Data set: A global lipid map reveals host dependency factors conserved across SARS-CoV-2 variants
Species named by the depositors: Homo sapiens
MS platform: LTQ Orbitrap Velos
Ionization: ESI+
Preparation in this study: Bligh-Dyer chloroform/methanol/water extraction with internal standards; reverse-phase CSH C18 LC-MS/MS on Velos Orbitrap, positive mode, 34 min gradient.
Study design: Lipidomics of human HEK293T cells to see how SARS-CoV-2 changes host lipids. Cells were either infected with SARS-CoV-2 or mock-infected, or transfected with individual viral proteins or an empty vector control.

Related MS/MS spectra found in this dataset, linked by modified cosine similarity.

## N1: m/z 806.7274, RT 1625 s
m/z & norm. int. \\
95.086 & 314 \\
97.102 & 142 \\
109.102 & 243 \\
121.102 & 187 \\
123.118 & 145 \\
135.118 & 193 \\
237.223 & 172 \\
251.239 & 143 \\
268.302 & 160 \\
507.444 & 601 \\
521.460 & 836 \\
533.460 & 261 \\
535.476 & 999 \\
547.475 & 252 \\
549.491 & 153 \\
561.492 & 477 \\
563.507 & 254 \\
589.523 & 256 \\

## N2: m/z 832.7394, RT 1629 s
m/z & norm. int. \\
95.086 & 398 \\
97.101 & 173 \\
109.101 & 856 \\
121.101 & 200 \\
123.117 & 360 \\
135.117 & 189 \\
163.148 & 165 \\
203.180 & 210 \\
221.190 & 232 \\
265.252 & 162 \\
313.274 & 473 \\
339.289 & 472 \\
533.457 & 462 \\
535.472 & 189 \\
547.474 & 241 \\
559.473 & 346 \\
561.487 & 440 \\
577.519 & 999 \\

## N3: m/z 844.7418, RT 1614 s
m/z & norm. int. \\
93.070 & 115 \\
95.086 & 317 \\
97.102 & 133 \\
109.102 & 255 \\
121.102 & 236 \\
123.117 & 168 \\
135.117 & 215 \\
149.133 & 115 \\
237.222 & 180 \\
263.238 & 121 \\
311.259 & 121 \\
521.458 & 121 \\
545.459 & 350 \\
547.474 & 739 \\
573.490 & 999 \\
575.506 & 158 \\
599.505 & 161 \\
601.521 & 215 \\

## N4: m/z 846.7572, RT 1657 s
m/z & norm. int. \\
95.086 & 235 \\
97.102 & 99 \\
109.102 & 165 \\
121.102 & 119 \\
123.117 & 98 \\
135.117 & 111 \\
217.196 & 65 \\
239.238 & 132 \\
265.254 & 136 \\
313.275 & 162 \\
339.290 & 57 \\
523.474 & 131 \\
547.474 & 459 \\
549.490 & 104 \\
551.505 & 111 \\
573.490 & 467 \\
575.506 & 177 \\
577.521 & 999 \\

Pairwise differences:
N4 = N2 +CH2 (14.018)
N4 = N3 +H2 (2.015)
N3 = N1 +C3H2 (38.014)

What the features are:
N4: Lipid: TG 50:3 (C53H96O6, [M+NH4]+).
N2: [M+NH4]+ of TG 49:3, C52H94O6 (rule-based lipid annotation).
N3: triacylglycerol; TG 50:4; C53H94O6; [M+NH4]+. Only the total of carbons and double bonds is known.
N1: Main product ions: 535.476 C34H63O4+, 521.460 C33H61O4+. Lipid: TG 47:2 (C50H92O6, [M+NH4]+).
